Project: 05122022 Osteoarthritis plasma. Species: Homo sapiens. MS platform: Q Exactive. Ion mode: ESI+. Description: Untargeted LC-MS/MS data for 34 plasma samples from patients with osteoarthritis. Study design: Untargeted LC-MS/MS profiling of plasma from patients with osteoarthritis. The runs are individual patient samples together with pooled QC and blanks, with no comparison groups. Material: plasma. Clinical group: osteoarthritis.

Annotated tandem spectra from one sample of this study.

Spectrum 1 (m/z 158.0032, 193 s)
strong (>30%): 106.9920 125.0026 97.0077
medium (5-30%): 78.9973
No annotation.

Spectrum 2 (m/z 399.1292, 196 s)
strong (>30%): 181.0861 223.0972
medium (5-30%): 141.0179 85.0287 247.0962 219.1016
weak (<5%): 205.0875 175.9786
Composition C18H23O10+; not identified further. Confidence 0.98.
Fragment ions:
85.0287: C4H5O2+
141.0179: C6H5O4+
181.0861: C10H13O3+
219.1016: C13H15O3+
223.0972: C12H15O4+
247.0962: C14H15O4+

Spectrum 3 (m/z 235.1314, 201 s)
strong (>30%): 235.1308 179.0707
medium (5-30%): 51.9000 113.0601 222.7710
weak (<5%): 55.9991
Not annotated.

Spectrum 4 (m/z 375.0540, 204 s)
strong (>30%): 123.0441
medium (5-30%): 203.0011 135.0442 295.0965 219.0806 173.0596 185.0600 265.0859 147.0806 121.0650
C18H15O7S+ fits the precursor and fragments; [M+H]+ of C18H14O7S. Structure not assigned.
Fragment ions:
121.0650: C8H9O+
123.0441: C7H7O2+
135.0442: C8H7O2+
147.0806: C10H11O+
173.0596: C11H9O2+
185.0600: C12H9O2+
203.0011: C7H7O5S+
219.0806: C16H11O+
265.0859: C17H13O3+
295.0965: C18H15O4+

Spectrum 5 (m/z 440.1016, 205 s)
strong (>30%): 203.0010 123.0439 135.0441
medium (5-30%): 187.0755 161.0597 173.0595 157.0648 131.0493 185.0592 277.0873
Ion C19H22NO9S+, likely [M+NH4]+ of C19H18O9S; structure open. Likely class: Furanoid lignans. Confidence 0.98.
Fragment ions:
123.0439: C7H7O2+
131.0493: C9H7O+
135.0441: C8H7O2+
157.0648: C11H9O+
161.0597: C10H9O2+
173.0595: C11H9O2+
185.0592: C12H9O2+
187.0755: C12H11O2+
203.0010: C7H7O5S+
Ranked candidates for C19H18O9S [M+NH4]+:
O=S(=O)(O)Oc1ccc(C2OCC3C(c4ccc5c(c4)OCO5)OCC23)cc1O (in silico), p=6%
O=S(=O)(O)Oc1cc(C2OCC3C(c4ccc5c(c4)OCO5)OCC23)ccc1O (in silico), p=5%
something else, p=89%

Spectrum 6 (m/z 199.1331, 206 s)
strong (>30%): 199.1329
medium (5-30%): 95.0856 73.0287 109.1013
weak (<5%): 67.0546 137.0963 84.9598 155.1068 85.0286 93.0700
Composition C11H19O3+; not identified further. Confidence 0.99.
Fragment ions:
67.0546: C5H7+
73.0287: C3H5O2+
85.0286: C4H5O2+
93.0700: C7H9+
95.0856: C7H11+
109.1013: C8H13+
137.0963: C9H13O+
155.1068: C9H15O2+
199.1329: C11H19O3+ (precursor)

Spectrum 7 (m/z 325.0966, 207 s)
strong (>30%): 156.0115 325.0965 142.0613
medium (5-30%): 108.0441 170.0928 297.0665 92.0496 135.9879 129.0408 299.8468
Ion C13H17N4O4S+, likely [M+H]+ of C13H16N4O4S; structure open. Likely class: Benzene and substituted derivatives. Confidence 0.98.
Fragment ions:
92.0496: C6H6N+
108.0441: C6H6NO+
142.0613: C5H8N3O2+
156.0115: C6H6NO2S+
170.0928: C7H12N3O2+
297.0665: C11H13N4O4S+
325.0965: C13H17N4O4S+ (precursor)
Ranked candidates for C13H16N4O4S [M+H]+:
CCOc1nc(NS(=O)(=O)c2ccc(N)cc2)cc(OC)n1 (in silico), p=9%
CCOc1cc(NS(=O)(=O)c2ccc(N)cc2)nc(OC)n1 (in silico), p=5%
CCOc1cc(OC)nc(NS(=O)(=O)c2ccc(N)cc2)n1 (in silico), p=3%
something else, p=83%

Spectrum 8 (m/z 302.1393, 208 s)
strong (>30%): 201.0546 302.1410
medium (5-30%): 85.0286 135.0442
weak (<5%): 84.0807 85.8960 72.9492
Composition C17H20NO4+; not identified further. Likely class: Benzodioxoles. Confidence 1.00.
Fragment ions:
84.0807: C5H10N+
85.0286: C4H5O2+
135.0442: C8H7O2+
201.0546: C12H9O3+
302.1410: C17H20NO4+ (precursor)

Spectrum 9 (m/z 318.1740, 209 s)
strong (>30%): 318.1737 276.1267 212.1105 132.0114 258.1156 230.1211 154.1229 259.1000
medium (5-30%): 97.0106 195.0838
Ion C15H28NO4S+, likely [M+H]+ of C15H27NO4S; structure open. Likely class: Carboxylic acids and derivatives. Confidence 0.79.
Fragment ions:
97.0106: C5H5S+
132.0114: C4H6NO2S+
154.1229: C9H16NO+
212.1105: C11H18NOS+
230.1211: C11H20NO2S+
258.1156: C12H20NO3S+
259.1000: C12H19O4S+
276.1267: C12H22NO4S+
318.1737: C15H28NO4S+ (precursor)
Ranked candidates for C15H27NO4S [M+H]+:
CC(C)OC(=O)CCCCCCCC1NC(C(=O)O)CS1 (in silico), p=11%
something else, p=89%

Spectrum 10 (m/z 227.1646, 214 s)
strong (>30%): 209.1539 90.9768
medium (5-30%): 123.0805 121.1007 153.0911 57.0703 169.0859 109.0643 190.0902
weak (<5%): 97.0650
Ion C13H23O3+, likely [M+H]+ of C13H22O3; structure open. Confidence 0.94.
Fragment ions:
57.0703: C4H9+
97.0650: C6H9O+
109.0643: C7H9O+
121.1007: C9H13+
123.0805: C8H11O+
153.0911: C9H13O2+
169.0859: C9H13O3+
209.1539: C13H21O2+

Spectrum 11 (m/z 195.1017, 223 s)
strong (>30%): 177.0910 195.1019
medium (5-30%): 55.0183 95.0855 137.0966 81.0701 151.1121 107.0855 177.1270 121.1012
Ion C11H15O3+, likely [M+H]+ of C11H14O3; structure open. Confidence 0.88.
Fragment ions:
55.0183: C3H3O+
81.0701: C6H9+
95.0855: C7H11+
107.0855: C8H11+
121.1012: C9H13+
137.0966: C9H13O+
151.1121: C10H15O+
177.0910: C11H13O2+
195.1019: C11H15O3+ (precursor)

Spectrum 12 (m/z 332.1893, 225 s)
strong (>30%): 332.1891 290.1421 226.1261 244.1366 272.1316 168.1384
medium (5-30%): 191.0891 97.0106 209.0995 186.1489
Ion C16H30NO4S+, likely [M+H]+ of C16H29NO4S; structure open. Confidence 0.75.
Fragment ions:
97.0106: C5H5S+
168.1384: C10H18NO+
186.1489: C10H20NO2+
226.1261: C12H20NOS+
244.1366: C12H22NO2S+
272.1316: C13H22NO3S+
290.1421: C13H24NO4S+
332.1891: C16H30NO4S+ (precursor)
Ranked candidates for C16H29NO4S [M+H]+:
CC(C)OC(=O)C1CSC(CCCCCCCCC(=O)O)N1 (in silico), p=11%
something else, p=89%

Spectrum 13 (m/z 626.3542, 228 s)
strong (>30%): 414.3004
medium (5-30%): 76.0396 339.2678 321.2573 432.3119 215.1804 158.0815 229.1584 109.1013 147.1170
Ion C32H52NO11+, likely [M+H]+ of C32H51NO11; structure open. Likely class: Steroids and steroid derivatives. Confidence 0.95.
Fragment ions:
76.0396: C2H6NO2+
109.1013: C8H13+
147.1170: C11H15+
158.0815: C7H12NO3+
215.1804: C16H23+
229.1584: C16H21O+
321.2573: C24H33+
339.2678: C24H35O+
414.3004: C26H40NO3+
432.3119: C26H42NO4+
Ranked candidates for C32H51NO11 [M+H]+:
Glycochenodeoxycholic acid 3-glucuronide, CC(CCC(=O)NCC(=O)O)C1CCC2C3C(O)CC4CC(OC5OC(C(=O)O)C(O)C(O)C5O)CCC4(C)C3CCC12C, p=17%
CC(CCC(=O)NCC(=O)O)C1CCC2C3CCC4CC(OC5OC(C(=O)O)C(O)C(O)C5O)CCC4(C)C3CC(O)C12C (in silico), p=12%
something else, p=71%

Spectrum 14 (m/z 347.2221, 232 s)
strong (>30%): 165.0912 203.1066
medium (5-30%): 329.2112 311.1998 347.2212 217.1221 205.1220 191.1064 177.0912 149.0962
Composition C21H31O4+; not identified further. Confidence 1.00.
Fragment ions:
149.0962: C10H13O+
165.0912: C10H13O2+
177.0912: C11H13O2+
191.1064: C12H15O2+
203.1066: C13H15O2+
205.1220: C13H17O2+
217.1221: C14H17O2+
329.2112: C21H29O3+
347.2212: C21H31O4+ (precursor)

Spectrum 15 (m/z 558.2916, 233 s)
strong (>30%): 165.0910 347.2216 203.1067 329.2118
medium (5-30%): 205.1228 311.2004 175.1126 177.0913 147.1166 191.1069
Ion C27H44NO11+, likely [M+NH4]+ of C27H40O11; structure open. Confidence 0.93.
Fragment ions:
147.1166: C11H15+
165.0910: C10H13O2+
175.1126: C12H15O+
177.0913: C11H13O2+
191.1069: C12H15O2+
203.1067: C13H15O2+
205.1228: C13H17O2+
329.2118: C21H29O3+
347.2216: C21H31O4+

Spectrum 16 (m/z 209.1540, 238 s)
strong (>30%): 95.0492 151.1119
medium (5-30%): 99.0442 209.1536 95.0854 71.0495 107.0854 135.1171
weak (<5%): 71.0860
Composition C13H21O2+; not identified further. Confidence 1.00.
Fragment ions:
71.0495: C4H7O+
71.0860: C5H11+
95.0492: C6H7O+
95.0854: C7H11+
99.0442: C5H7O2+
107.0854: C8H11+
135.1171: C10H15+
151.1119: C10H15O+
209.1536: C13H21O2+ (precursor)

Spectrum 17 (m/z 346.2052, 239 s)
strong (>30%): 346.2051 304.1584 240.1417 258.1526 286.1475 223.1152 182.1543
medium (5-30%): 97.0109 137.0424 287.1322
Formula C17H31NO4S ([M+H]+), rings plus double bonds: 3. No structure assigned.
Fragment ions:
97.0109: C5H5S+
137.0424: C8H9S+
182.1543: C11H20NO+
240.1417: C13H22NOS+
258.1526: C13H24NO2S+
286.1475: C14H24NO3S+
287.1322: C14H23O4S+
304.1584: C14H26NO4S+
346.2051: C17H32NO4S+ (precursor)

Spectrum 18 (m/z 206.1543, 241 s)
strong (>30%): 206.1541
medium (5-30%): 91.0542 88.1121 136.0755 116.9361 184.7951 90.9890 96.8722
Ion C13H20NO+, likely [M+H]+ of C13H19NO; structure open. Confidence 0.96.
Fragment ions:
88.1121: C5H14N+
91.0542: C7H7+
136.0755: C8H10NO+
206.1541: C13H20NO+ (precursor)
Ranked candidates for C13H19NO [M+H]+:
N-pentyl-2-phenylacetamide, CCCCCNC(=O)Cc1ccccc1, p=9%
N-(2-methylbutyl)-2-phenylacetamide, CCC(C)CNC(=O)Cc1ccccc1, p=7%
something else, p=84%

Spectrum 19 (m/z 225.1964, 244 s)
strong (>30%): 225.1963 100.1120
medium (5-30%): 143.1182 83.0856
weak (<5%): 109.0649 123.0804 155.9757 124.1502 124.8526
C13H24N2O, seen as [M+H]+; assigned to Dicyclohexylurea, O=C(NC1CCCCC1)NC1CCCCC1. Likely class: Organic carbonic acids and derivatives. Confidence 0.95.
Fragment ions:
83.0856: C6H11+ (*C1CCCCC1)
100.1120: C6H14N+ (*NC1CCCCC1)
109.0649: C7H9O+
123.0804: C8H11O+
143.1182: C7H15N2O+ (*NC(=O)NC1CCCCC1)
225.1963: C13H25N2O+ (precursor)
Ranked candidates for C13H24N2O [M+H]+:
Dicyclohexylurea, O=C(NC1CCCCC1)NC1CCCCC1, p=95%
something else, p=5%

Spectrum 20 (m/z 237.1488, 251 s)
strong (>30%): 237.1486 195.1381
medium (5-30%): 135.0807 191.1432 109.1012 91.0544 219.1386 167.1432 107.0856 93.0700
Composition C14H21O3+; not identified further. Confidence 1.00.
Fragment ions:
91.0544: C7H7+
93.0700: C7H9+
107.0856: C8H11+
109.1012: C8H13+
135.0807: C9H11O+
167.1432: C11H19O+
191.1432: C13H19O+
195.1381: C12H19O2+
219.1386: C14H19O2+
237.1486: C14H21O3+ (precursor)

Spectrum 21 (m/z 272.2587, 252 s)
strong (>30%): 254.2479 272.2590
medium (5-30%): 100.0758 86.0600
Ion C16H34NO2+, likely [M+H]+ of C16H33NO2; structure open. Confidence 0.80.
Fragment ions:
86.0600: C4H8NO+
100.0758: C5H10NO+
254.2479: C16H32NO+
272.2590: C16H34NO2+ (precursor)
Ranked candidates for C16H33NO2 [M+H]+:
CCCCCCCCCCCCN1CCOC(O)C1 (in silico), p=11%
something else, p=89%

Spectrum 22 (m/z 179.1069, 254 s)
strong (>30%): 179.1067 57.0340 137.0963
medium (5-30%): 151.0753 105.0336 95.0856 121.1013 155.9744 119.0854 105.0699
Composition C11H15O2+; not identified further. Confidence 1.00.
Fragment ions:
57.0340: C3H5O+
95.0856: C7H11+
105.0336: C7H5O+
105.0699: C8H9+
119.0854: C9H11+
121.1013: C9H13+
137.0963: C9H13O+
151.0753: C9H11O2+
179.1067: C11H15O2+ (precursor)

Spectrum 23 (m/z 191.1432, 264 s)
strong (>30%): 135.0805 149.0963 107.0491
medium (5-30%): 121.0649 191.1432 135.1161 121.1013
Composition C13H19O+; not identified further. Confidence 1.00.
Fragment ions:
107.0491: C7H7O+
121.0649: C8H9O+
121.1013: C9H13+
135.0805: C9H11O+
135.1161: C10H15+
149.0963: C10H13O+
191.1432: C13H19O+ (precursor)

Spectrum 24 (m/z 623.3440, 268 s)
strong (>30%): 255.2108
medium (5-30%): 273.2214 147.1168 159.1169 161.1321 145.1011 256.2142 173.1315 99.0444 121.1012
Ion C33H51O11+, likely [M+H]+ of C33H50O11; structure open. Likely class: Steroids and steroid derivatives. Confidence 0.93.
Fragment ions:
99.0444: C5H7O2+
121.1012: C9H13+
145.1011: C11H13+
147.1168: C11H15+
159.1169: C12H15+
161.1321: C12H17+
255.2108: C19H27+
273.2214: C19H29O+
Ranked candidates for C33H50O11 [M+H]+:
CC1C2C(CC3C4CCC5CC(OC6OC(C(=O)O)C(O)C(O)C6O)CCC5(C)C4CCC32C)OC12CCC(C(=O)O)CO2 (in silico), p=14%
something else, p=86%

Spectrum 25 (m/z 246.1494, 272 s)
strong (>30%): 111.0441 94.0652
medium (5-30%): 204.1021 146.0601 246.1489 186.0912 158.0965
Ion C15H20NO2+, likely [M+H]+ of C15H19NO2; structure open. Confidence 0.82.
Fragment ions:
94.0652: C6H8N+
111.0441: C6H7O2+
146.0601: C9H8NO+
158.0965: C11H12N+
186.0912: C12H12NO+
204.1021: C12H14NO2+
246.1489: C15H20NO2+ (precursor)

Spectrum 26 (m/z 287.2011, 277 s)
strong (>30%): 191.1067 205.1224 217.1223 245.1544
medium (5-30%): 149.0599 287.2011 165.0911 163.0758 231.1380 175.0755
Composition C19H27O2+; not identified further. Likely class: Prenol lipids. Confidence 0.99.
Fragment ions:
149.0599: C9H9O2+
163.0758: C10H11O2+
165.0911: C10H13O2+
175.0755: C11H11O2+
191.1067: C12H15O2+
205.1224: C13H17O2+
217.1223: C14H17O2+
231.1380: C15H19O2+
245.1544: C16H21O2+
287.2011: C19H27O2+ (precursor)

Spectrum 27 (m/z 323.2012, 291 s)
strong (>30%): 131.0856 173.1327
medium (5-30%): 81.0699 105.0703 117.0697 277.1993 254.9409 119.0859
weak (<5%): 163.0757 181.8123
Composition C22H27O2+; not identified further. Confidence 0.99.
Fragment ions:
81.0699: C6H9+
105.0703: C8H9+
117.0697: C9H9+
119.0859: C9H11+
131.0856: C10H11+
163.0757: C10H11O2+
173.1327: C13H17+

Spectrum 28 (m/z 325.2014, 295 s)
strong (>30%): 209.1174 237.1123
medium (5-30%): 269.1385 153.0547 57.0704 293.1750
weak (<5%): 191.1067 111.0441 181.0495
Tentative composition C18H29O5+. Confidence 0.84.
Fragment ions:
57.0704: C4H9+
111.0441: C6H7O2+
153.0547: C8H9O3+
181.0495: C9H9O4+
191.1067: C12H15O2+
209.1174: C12H17O3+
237.1123: C13H17O4+
269.1385: C14H21O5+
293.1750: C17H25O4+

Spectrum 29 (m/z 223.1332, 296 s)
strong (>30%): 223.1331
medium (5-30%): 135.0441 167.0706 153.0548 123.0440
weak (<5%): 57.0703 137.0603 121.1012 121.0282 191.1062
Composition C13H19O3+; not identified further. Confidence 0.99.
Fragment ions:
57.0703: C4H9+
121.0282: C7H5O2+
121.1012: C9H13+
123.0440: C7H7O2+
135.0441: C8H7O2+
137.0603: C8H9O2+
153.0548: C8H9O3+
167.0706: C9H11O3+
191.1062: C12H15O2+
223.1331: C13H19O3+ (precursor)

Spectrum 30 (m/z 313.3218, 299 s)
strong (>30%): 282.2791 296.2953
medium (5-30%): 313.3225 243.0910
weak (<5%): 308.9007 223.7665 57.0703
Ion C19H41N2O+, likely [M+H]+ of C19H40N2O; structure open. Confidence 0.97.
Fragment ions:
57.0703: C4H9+
282.2791: C18H36NO+
296.2953: C19H38NO+
313.3225: C19H41N2O+ (precursor)

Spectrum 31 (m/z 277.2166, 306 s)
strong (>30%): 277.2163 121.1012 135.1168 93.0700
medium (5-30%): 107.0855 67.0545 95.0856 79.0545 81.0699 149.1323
Composition C18H29O2+; not identified further. Likely class: Fatty Acyls. Confidence 1.00.
Fragment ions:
67.0545: C5H7+
79.0545: C6H7+
81.0699: C6H9+
93.0700: C7H9+
95.0856: C7H11+
107.0855: C8H11+
121.1012: C9H13+
135.1168: C10H15+
149.1323: C11H17+
277.2163: C18H29O2+ (precursor)

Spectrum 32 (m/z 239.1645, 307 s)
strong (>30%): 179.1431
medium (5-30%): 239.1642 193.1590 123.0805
Ion C14H23O3+, likely [M+H]+ of C14H22O3; structure open. Confidence 0.97.
Fragment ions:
123.0805: C8H11O+
179.1431: C12H19O+
193.1590: C13H21O+
239.1642: C14H23O3+ (precursor)
Ranked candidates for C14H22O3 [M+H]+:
3,4-Dimethyl-5-pentyl-2-furanpropanoic acid, CCCCCc1oc(CCC(=O)O)c(C)c1C, p=30%
2-(4-ethyl-2-oxo-3-pentylcyclopent-3-en-1-yl)acetic acid, CCCCCC1=C(CC)CC(CC(=O)O)C1=O, p=5%
something else, p=65%

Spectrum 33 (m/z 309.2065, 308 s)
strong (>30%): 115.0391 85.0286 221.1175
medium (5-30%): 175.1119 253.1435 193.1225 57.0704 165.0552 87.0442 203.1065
Ion C18H29O4+, likely [M+H]+ of C18H28O4; structure open. Confidence 0.84.
Fragment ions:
57.0704: C4H9+
85.0286: C4H5O2+
87.0442: C4H7O2+
115.0391: C5H7O3+
165.0552: C9H9O3+
175.1119: C12H15O+
193.1225: C12H17O2+
221.1175: C13H17O3+
253.1435: C14H21O4+

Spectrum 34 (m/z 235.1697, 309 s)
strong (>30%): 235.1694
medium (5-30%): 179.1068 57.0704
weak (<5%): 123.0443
Composition C15H23O2+; not identified further. May be an in-source fragment. Confidence 1.00.
Fragment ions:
57.0704: C4H9+
123.0443: C7H7O2+
179.1068: C11H15O2+
235.1694: C15H23O2+ (precursor)

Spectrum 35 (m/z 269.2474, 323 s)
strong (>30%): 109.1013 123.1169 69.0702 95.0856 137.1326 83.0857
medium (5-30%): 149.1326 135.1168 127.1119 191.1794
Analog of FA 16:1; mass difference +14.0157, +CH2. That gives C17H32O2 ([M+H]+). Likely change: one more CH2 (methylated form or homolog). The scaffold is a hypothesis.
Fragment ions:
69.0702: C5H9+
83.0857: C6H11+
95.0856: C7H11+
109.1013: C8H13+
123.1169: C9H15+
127.1119: C8H15O+
135.1168: C10H15+
137.1326: C10H17+
191.1794: C14H23+

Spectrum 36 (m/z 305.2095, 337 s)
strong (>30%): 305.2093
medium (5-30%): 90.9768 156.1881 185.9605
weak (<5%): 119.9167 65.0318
Not annotated.

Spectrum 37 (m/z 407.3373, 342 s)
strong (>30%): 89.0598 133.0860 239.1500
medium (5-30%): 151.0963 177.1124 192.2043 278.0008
[M+H]+ of C22H46O6. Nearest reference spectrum Laureth-5, CCCCCCCCCCCCOCCOCCOCCOCCOCCO; the fit is partial, so an isomer is as likely. Chain, branch and double-bond positions are not determined. (Organic oxygen compounds > Organooxygen compounds).
Fragment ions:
151.0963: C6H15O4+
239.1500: C10H23O6+

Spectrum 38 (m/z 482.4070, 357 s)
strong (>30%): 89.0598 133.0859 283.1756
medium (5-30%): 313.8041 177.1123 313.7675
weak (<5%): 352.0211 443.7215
Ion C25H56NO7+, likely [M+NH4]+ of C25H52O7; structure open. Likely class: Organooxygen compounds. Confidence 0.92.
Fragment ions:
283.1756: C12H27O7+
Ranked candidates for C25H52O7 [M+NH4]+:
CCCCCCCCCCCCCOCCOCCOCCOCCOCCOCCO, p=28%
CCCCCCCCCCCC(C)OCCOCCOCCOCCOCCOCCO (in silico), p=6%
something else, p=66%

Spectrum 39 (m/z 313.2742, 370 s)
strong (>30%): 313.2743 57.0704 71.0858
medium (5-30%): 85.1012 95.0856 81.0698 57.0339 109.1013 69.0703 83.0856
Composition C19H37O3+; not identified further. Likely class: Glycerolipids. Confidence 1.00.
Fragment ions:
57.0339: C3H5O+
57.0704: C4H9+
69.0703: C5H9+
71.0858: C5H11+
81.0698: C6H9+
83.0856: C6H11+
85.1012: C6H13+
95.0856: C7H11+
109.1013: C8H13+
313.2743: C19H37O3+ (precursor)

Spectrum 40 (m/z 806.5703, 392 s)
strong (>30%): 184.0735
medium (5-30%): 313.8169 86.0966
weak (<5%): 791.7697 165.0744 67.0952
[M+H]+ of PC 38:6, C46H80NO8P (rule-based lipid annotation).
Fragment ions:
86.0966: C5H12N+
184.0735: C5H15NO4P+

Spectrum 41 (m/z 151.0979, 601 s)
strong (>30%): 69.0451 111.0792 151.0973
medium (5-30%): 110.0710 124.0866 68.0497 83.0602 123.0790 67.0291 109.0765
Composition C7H11N4+; not identified further. Confidence 1.00.
Fragment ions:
67.0291: C3H3N2+
68.0497: C4H6N+
69.0451: C3H5N2+
83.0602: C4H7N2+
109.0765: C6H9N2+
110.0710: C5H8N3+
124.0866: C6H10N3+
151.0973: C7H11N4+ (precursor)
